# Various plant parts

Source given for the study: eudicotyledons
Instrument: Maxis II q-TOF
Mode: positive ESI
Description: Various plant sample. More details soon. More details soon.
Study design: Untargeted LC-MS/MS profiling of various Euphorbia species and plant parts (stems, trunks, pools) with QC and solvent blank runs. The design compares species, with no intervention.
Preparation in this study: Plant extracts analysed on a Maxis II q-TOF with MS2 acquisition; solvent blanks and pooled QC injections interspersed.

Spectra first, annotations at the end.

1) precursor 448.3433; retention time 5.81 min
95.0843/3%
149.1348/2%
159.1203/4%
163.1431/3%
167.1055/7%
184.0741/5%
187.1445/4%
189.1247/5%
191.1417/3%
193.1223/2%
201.1640/3%
203.1439/2%
205.1569/6%
207.1375/12% = C13H19O2+
227.1780/3%
229.1971/3%
367.2960/3%
377.2866/3%
395.2938/25% = C27H39O2+
396.2929/4%
401.3055/4%
412.2921/4%
413.3043/100% = C27H41O3+
414.3056/24%
430.3173/3%
431.3155/54% = C27H43O4+
432.3161/10%
448.3409/10% = C27H46NO4+ (precursor)
2) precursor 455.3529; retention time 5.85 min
109.1011/12% = C8H13+
123.0813/3% = C8H11O+
123.1152/4%
133.1004/5%
135.0801/4% = C9H11O+
135.1143/3%
161.1318/8%
165.1275/5% = C11H17O+
173.1307/5%
184.0756/4%
189.1640/5% = C14H21+
191.1422/3% = C13H19O+
197.1331/3% = C15H17+
205.1581/9% = C14H21O+
207.1734/20% = C14H23O+
213.1644/4% = C16H21+
215.1449/4%
217.1574/4%
355.2608/3%
365.2743/3%
379.2924/3%
383.2927/5% = C26H39O2+
397.3068/4%
419.3339/8%
437.3407/57% = C30H45O2+
438.3090/4%
438.3427/15%
455.3509/100% = C30H47O3+ (precursor)
3) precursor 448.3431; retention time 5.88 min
123.1171/3%
133.0990/3%
147.1151/4%
161.1306/3%
163.1480/3%
167.1059/7% = C10H15O2+
177.1273/4%
179.1392/4%
184.0711/7%
187.1475/5% = C14H19+
189.1582/6%
193.1219/3%
201.1623/4%
205.1578/7% = C14H21O+
207.1383/8% = C13H19O2+
219.1766/3%
229.2002/3%
245.1896/3%
247.2048/7% = C17H27O+
377.2830/4% = C27H37O+
395.2943/26% = C27H39O2+
396.2953/8%
412.2874/5%
413.3051/100% = C27H41O3+
414.3065/22%
430.3208/5%
431.3140/56% = C27H43O4+
432.3199/12%
4) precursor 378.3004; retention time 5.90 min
95.0858/3%
109.1014/19% = C8H13+
121.1013/7%
123.1173/4%
127.1131/7%
149.1323/5%
163.1546/3%
177.1632/4%
187.1507/3%
189.1639/18% = C14H21+
191.1774/2%
203.1790/9% = C15H23+
207.1377/3%
231.1745/4%
233.1517/7%
247.1702/8% = C16H23O2+
249.1824/7%
273.1913/3%
297.2604/4%
303.2278/3%
315.2699/16% = C22H35O+
316.2725/5%
325.2521/3%
343.2158/4%
343.2625/100% = C23H35O2+
344.2652/15%
361.2730/96% = C23H37O3+
362.2759/14%
5) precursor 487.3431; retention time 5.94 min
95.0874/6%
107.0844/9%
109.1011/13% = C8H13+
119.0858/17% = C9H11+
121.1012/6%
133.1031/6%
137.0961/28% = C9H13O+
151.1102/10%
159.1155/6%
161.1312/7%
173.1328/8% = C13H17+
175.1474/9%
203.1428/5% = C14H19O+
207.1365/15%
221.1534/8% = C14H21O2+
229.1921/6%
245.2247/8%
273.2198/7% = C19H29O+
291.2310/9% = C19H31O2+
319.2247/14%
435.3253/9%
451.3176/18%
453.3340/19%
469.3303/51% = C30H45O4+
470.3322/18%
471.3104/9% = C29H43O5+
471.3435/8%
487.3423/100% = C30H47O5+ (precursor)
6) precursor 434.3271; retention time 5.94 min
111.0459/4%
123.1138/2%
147.1160/3%
159.1167/3%
175.1091/4%
187.1467/4%
189.1605/3%
193.1201/4%
195.1358/2%
203.1434/3%
205.1590/7% = C14H21O+
380.3035/2%
381.2791/23% = C26H37O2+
382.2819/5%
398.3118/11%
399.2870/63%
400.2898/12%
416.3204/8%
417.2996/100% = C26H41O4+
417.3857/2%
418.3033/19%
434.3229/4% = C26H44NO4+ (precursor)
7) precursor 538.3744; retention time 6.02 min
95.0852/4% = C7H11+
109.1005/8% = C8H13+
111.0797/9% = C7H11O+
123.1176/6%
133.1020/6%
135.0796/4% = C9H11O+
139.0767/8%
147.1172/5%
149.0960/6% = C10H13O+
163.1510/5%
165.0914/5% = C10H13O2+
183.1069/4%
193.0845/4%
201.1660/5%
235.1310/4%
327.2287/5%
355.2272/4%
373.2387/16%
439.3278/6%
449.3033/5% = C30H41O3+
467.3145/47% = C30H43O4+
468.3164/13%
469.3275/5%
485.3256/100% = C30H45O5+
486.3291/15%
503.3365/29% = C30H47O6+
521.3402/6%
538.3759/8% = C30H52NO7+ (precursor)
8) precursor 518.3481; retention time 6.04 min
109.0994/12%
125.0980/12%
133.1014/15%
147.1166/12%
149.1351/10%
153.0900/12% = C9H13O2+
161.0927/8%
161.1320/9%
179.1056/7% = C11H15O2+
187.1399/7%
191.1438/8% = C13H19O+
219.1402/8%
233.1583/8%
257.1906/7% = C18H25O+
449.3094/21%
455.3178/7% = C29H43O4+
465.3039/27%
465.3132/21%
467.3068/21%
468.3170/8%
469.3393/7%
483.3116/100% = C30H43O5+
484.3438/11%
485.3242/9%
500.3145/17% = C30H44O6+•
501.3201/70% = C30H45O6+
502.3206/21%
518.3500/86% = C30H48NO6+ (precursor)

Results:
1 (448.3433): C27H46NO4+; most likely C27H42O4 as [M+NH4]+. No structure assigned. Confidence 0.95.
2 (455.3529): Composition C30H47O3+; not identified further.
3 (448.3431): Composition C27H46NO4+; not identified further.
4 (378.3004): Composition C23H40NO3+; not identified further. Confidence 1.00.
5 (487.3431): Composition C30H47O5+; not identified further.
6 (434.3271): C26H44NO4+; most likely C26H40O4 as [M+NH4]+. No structure assigned. Confidence 0.95.
Candidates for C26H40O4 [M+NH4]+, with the chance of each: CC=C1C(=O)C2C(CCC3(C)C(C(C)CCC(=O)O)CCC23)C2(C)CCC(O)CC12 8% | CC1(C)C(=O)CCC2(C)C1CCC1(C)C2CCC2C(C(=O)CCC(=O)O)CCC21C (in silico) 3% | none of these 89%
7 (538.3744): C30H52NO7+; most likely C30H48O7 as [M+NH4]+. No structure assigned.
8 (518.3481): Composition C30H48NO6+; not identified further.
